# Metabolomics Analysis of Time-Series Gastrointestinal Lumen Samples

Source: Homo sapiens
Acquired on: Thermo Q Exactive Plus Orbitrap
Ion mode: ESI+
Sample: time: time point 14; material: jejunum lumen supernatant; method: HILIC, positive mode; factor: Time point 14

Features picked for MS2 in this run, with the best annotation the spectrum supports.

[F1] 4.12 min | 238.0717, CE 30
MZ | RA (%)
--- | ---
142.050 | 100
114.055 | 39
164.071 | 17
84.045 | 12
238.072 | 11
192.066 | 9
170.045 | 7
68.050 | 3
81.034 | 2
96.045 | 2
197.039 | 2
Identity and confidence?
Ion formula C11H12NO5+; adduct and structure open. Class: Carboxylic acids and derivatives.
Assigned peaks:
- 238.072 = precursor
- 192.066 = C10H10NO3+
- 170.045 = C7H8NO4+
- 164.071 = C9H10NO2+
- 142.050 = C6H8NO3+
- 114.055 = C5H8NO2+
- 84.045 = C4H6NO+

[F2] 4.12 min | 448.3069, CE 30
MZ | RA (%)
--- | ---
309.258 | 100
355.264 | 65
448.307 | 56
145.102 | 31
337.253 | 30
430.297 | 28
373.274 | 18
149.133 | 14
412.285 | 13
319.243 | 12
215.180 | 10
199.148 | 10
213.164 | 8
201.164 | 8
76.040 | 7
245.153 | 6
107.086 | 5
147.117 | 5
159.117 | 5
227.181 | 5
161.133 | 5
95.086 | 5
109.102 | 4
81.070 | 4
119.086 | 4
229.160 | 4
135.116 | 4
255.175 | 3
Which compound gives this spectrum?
Ion formula C26H42NO5+; adduct and structure open. Class: Steroids and steroid derivatives.
Assigned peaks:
- 448.307 = precursor
- 430.297 = C26H40NO4+
- 412.285 = C26H38NO3+
- 373.274 = C24H37O3+
- 355.264 = C24H35O2+
- 337.253 = C24H33O+
- 319.243 = C24H31+
- 309.258 = C23H33+
- 227.181 = C17H23+
- 215.180 = C16H23+
- 213.164 = C16H21+
- 201.164 = C15H21+
- 199.148 = C15H19+
- 161.133 = C12H17+
- 159.117 = C12H15+
- 149.133 = C11H17+
- 147.117 = C11H15+
- 145.102 = C11H13+
- 109.102 = C8H13+
- 107.086 = C8H11+
- 95.086 = C7H11+
- 81.070 = C6H9+
- 76.040 = C2H6NO2+

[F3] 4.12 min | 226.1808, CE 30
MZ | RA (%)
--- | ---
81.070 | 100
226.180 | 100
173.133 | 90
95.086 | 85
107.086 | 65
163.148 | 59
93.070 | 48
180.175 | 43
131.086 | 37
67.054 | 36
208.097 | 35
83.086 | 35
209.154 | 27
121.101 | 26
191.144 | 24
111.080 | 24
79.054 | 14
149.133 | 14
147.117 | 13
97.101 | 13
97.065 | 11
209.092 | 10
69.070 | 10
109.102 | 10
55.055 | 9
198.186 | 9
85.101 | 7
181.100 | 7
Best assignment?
Ion formula C13H24NO2+; adduct and structure open.
Assigned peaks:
- 226.180 = precursor
- 209.154 = C13H21O2+
- 198.186 = C12H24NO+
- 191.144 = C13H19O+
- 180.175 = C12H22N+
- 173.133 = C13H17+
- 163.148 = C12H19+
- 149.133 = C11H17+
- 147.117 = C11H15+
- 131.086 = C10H11+
- 121.101 = C9H13+
- 111.080 = C7H11O+
- 109.102 = C8H13+
- 107.086 = C8H11+
- 97.101 = C7H13+
- 97.065 = C6H9O+
- 95.086 = C7H11+
- 93.070 = C7H9+
- 85.101 = C6H13+
- 83.086 = C6H11+
- 81.070 = C6H9+
- 79.054 = C6H7+
- 69.070 = C5H9+
- 67.054 = C5H7+
- 55.055 = C4H7+

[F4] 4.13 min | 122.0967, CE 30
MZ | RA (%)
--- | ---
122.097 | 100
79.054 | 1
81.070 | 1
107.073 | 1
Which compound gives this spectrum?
Ion formula C8H12N+; adduct and structure open.
Assigned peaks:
- 122.097 = precursor
- 107.073 = C7H9N+•
- 81.070 = C6H9+
- 79.054 = C6H7+

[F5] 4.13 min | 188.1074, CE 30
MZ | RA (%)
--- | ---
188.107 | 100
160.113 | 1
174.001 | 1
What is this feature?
Ion formula C12H14NO+; adduct and structure open. Another ion of the same compound would help confirm this.
Assigned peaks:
- 188.107 = precursor
- 160.113 = C11H14N+

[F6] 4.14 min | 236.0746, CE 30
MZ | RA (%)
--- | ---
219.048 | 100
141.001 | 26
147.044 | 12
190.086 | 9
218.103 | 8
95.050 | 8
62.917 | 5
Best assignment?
Diphenylsulfone, O=S(=O)(c1ccccc1)c1ccccc1; C12H10O2S, [M+NH4]+. No standard was run. Class: Benzene and substituted derivatives.
Assigned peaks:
- 219.048 = C12H11O2S+
- 190.086 = C11H12NO2+
- 147.044 = C9H7O2+
- 141.001 = C6H5O2S+
- 95.050 = C6H7O+
Ranked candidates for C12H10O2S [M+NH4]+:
- Diphenylsulfone, O=S(=O)(c1ccccc1)c1ccccc1 0.94
- other 0.06

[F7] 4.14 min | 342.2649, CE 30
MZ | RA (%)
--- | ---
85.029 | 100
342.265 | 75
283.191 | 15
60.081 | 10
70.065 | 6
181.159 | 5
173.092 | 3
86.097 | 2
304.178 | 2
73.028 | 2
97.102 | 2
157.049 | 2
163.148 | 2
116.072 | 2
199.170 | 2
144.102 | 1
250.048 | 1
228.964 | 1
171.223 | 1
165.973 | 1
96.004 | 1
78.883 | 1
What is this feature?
acylcarnitine; CAR 12:1; C19H35NO4; [M+H]+.
Assigned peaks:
- 342.265 = precursor
- 283.191 = C16H27O4+
- 181.159 = C12H21O+
- 85.029 = C4H5O2+
- 70.065 = C4H8N+
- 60.081 = C3H10N+

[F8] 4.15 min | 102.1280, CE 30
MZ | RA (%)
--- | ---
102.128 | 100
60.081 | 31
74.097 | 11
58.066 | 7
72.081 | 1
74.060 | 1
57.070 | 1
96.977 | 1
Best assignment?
Ion formula C6H16N+; adduct and structure open. Class: Organonitrogen compounds.
Assigned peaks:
- 102.128 = precursor
- 74.097 = C4H12N+
- 72.081 = C4H10N+
- 60.081 = C3H10N+
- 58.066 = C3H8N+

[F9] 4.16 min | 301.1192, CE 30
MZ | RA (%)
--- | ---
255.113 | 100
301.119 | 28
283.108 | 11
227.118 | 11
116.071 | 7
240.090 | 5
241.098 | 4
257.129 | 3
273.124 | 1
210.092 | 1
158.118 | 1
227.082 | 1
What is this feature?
C16H17N2O4+; most likely C16H16N2O4 as [M+H]+. No structure assigned.
Assigned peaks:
- 301.119 = precursor
- 283.108 = C16H15N2O3+
- 255.113 = C15H15N2O2+
- 227.118 = C14H15N2O+
- 116.071 = C5H10NO2+
Ranked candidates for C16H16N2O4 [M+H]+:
- C=CC1=C(C)C(=CC2=C(C)C(=CCC(=O)O)C(=O)N2)NC1=O (in silico) 0.05
- C=CC1=C(C)C(=O)NC1=CC1=C(C)C(=CCC(=O)O)C(=O)N1 (in silico) 0.05
- other 0.90

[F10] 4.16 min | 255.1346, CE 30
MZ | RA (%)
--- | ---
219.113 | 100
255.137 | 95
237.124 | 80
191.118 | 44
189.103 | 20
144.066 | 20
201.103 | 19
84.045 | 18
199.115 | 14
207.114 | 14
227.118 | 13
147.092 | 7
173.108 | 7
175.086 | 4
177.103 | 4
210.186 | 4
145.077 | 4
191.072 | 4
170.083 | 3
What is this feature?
No confident match or formula.

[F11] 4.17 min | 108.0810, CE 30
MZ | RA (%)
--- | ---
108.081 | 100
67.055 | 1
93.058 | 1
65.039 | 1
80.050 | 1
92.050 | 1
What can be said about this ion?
Ion formula C7H10N+; adduct and structure open. Class: Pyridines and derivatives.
Assigned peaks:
- 108.081 = precursor
- 93.058 = C6H7N+•
- 92.050 = C6H6N+
- 80.050 = C5H6N+
- 67.055 = C5H7+
- 65.039 = C5H5+

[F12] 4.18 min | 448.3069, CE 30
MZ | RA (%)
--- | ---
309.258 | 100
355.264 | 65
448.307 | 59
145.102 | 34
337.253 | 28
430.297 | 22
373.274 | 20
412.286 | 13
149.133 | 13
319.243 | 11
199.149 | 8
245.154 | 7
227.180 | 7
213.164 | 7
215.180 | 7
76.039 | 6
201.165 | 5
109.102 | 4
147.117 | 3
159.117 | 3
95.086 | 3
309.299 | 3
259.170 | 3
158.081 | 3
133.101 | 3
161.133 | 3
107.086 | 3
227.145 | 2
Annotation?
Ion formula C26H42NO5+; adduct and structure open. Class: Steroids and steroid derivatives.
Assigned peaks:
- 448.307 = precursor
- 430.297 = C26H40NO4+
- 412.286 = C26H38NO3+
- 373.274 = C24H37O3+
- 355.264 = C24H35O2+
- 337.253 = C24H33O+
- 319.243 = C24H31+
- 309.258 = C23H33+
- 245.154 = C16H21O2+
- 227.180 = C17H23+
- 215.180 = C16H23+
- 213.164 = C16H21+
- 201.165 = C15H21+
- 199.149 = C15H19+
- 149.133 = C11H17+
- 145.102 = C11H13+
- 76.039 = C2H6NO2+

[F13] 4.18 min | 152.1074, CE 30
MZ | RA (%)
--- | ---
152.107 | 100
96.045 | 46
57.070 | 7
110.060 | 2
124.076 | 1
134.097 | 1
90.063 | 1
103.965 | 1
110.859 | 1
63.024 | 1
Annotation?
Ion formula C9H14NO+; adduct and structure open.
Assigned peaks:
- 152.107 = precursor
- 110.060 = C6H8NO+
- 96.045 = C5H6NO+
- 57.070 = C4H9+

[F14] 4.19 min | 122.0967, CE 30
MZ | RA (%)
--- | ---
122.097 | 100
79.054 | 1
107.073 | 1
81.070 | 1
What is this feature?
Ion formula C8H12N+; adduct and structure open.
Assigned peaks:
- 122.097 = precursor
- 107.073 = C7H9N+•
- 81.070 = C6H9+
- 79.054 = C6H7+

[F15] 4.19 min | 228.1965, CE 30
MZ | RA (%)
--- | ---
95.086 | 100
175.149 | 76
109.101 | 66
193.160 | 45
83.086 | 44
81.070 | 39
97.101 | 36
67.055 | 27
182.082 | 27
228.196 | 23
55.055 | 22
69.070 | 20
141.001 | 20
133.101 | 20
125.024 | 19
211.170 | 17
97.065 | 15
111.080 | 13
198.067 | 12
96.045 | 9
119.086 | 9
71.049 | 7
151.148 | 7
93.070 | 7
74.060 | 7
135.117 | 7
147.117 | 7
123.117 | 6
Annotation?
Ion formula C13H26NO2+; adduct and structure open.
Assigned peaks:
- 228.196 = precursor
- 211.170 = C13H23O2+
- 193.160 = C13H21O+
- 175.149 = C13H19+
- 151.148 = C11H19+
- 147.117 = C11H15+
- 135.117 = C10H15+
- 133.101 = C10H13+
- 123.117 = C9H15+
- 119.086 = C9H11+
- 111.080 = C7H11O+
- 109.101 = C8H13+
- 97.101 = C7H13+
- 97.065 = C6H9O+
- 96.045 = C5H6NO+
- 95.086 = C7H11+
- 93.070 = C7H9+
- 83.086 = C6H11+
- 81.070 = C6H9+
- 74.060 = C3H8NO+
- 71.049 = C4H7O+
- 69.070 = C5H9+
- 67.055 = C5H7+
- 55.055 = C4H7+

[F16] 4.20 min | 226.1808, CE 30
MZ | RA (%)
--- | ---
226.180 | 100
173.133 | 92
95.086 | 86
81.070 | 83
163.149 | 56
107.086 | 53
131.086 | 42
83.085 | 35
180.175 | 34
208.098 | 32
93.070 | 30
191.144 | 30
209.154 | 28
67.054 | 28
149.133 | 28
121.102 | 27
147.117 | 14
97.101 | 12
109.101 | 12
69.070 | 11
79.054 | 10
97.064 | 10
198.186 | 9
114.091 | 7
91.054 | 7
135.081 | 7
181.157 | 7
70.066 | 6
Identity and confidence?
Ion formula C13H24NO2+; adduct and structure open.
Assigned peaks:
- 226.180 = precursor
- 209.154 = C13H21O2+
- 198.186 = C12H24NO+
- 191.144 = C13H19O+
- 180.175 = C12H22N+
- 173.133 = C13H17+
- 163.149 = C12H19+
- 149.133 = C11H17+
- 147.117 = C11H15+
- 131.086 = C10H11+
- 121.102 = C9H13+
- 114.091 = C6H12NO+
- 109.101 = C8H13+
- 107.086 = C8H11+
- 97.101 = C7H13+
- 97.064 = C6H9O+
- 95.086 = C7H11+
- 93.070 = C7H9+
- 91.054 = C7H7+
- 83.085 = C6H11+
- 81.070 = C6H9+
- 79.054 = C6H7+
- 70.066 = C4H8N+
- 69.070 = C5H9+
- 67.054 = C5H7+

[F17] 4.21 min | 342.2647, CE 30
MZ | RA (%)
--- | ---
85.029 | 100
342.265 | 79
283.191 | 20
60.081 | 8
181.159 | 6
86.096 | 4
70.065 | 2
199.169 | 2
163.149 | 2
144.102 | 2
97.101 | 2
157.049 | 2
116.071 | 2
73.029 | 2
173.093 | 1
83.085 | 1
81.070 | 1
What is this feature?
Fragments are those of a acylcarnitine. Mass fits CAR 12:1, C19H35NO4, as [M+H]+.
Assigned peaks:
- 342.265 = precursor
- 283.191 = C16H27O4+
- 181.159 = C12H21O+
- 85.029 = C4H5O2+
- 60.081 = C3H10N+

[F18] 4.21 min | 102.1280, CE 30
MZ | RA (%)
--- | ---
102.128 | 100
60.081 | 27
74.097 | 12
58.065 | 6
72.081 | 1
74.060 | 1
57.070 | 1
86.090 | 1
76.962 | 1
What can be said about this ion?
Ion formula C6H16N+; adduct and structure open.
Assigned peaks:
- 102.128 = precursor
- 74.097 = C4H12N+
- 72.081 = C4H10N+
- 60.081 = C3H10N+
- 58.065 = C3H8N+

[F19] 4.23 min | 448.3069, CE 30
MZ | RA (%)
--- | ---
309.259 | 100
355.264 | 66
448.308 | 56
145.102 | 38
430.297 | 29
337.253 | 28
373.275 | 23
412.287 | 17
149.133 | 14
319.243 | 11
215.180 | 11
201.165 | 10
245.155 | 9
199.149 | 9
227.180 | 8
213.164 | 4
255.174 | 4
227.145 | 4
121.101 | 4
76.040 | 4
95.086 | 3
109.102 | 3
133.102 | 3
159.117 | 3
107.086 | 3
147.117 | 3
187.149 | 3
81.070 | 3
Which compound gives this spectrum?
Ion formula C26H42NO5+; adduct and structure open.
Assigned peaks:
- 448.308 = precursor
- 430.297 = C26H40NO4+
- 412.287 = C26H38NO3+
- 373.275 = C24H37O3+
- 355.264 = C24H35O2+
- 337.253 = C24H33O+
- 319.243 = C24H31+
- 309.259 = C23H33+
- 245.155 = C16H21O2+
- 227.180 = C17H23+
- 215.180 = C16H23+
- 213.164 = C16H21+
- 201.165 = C15H21+
- 199.149 = C15H19+
- 149.133 = C11H17+
- 145.102 = C11H13+

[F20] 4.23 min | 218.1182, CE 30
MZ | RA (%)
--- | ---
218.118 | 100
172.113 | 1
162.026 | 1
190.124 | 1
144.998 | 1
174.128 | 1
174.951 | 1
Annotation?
Ion formula C13H16NO2+; adduct and structure open.
Assigned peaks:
- 218.118 = precursor
- 190.124 = C12H16NO+
- 174.128 = C12H16N+
- 172.113 = C12H14N+
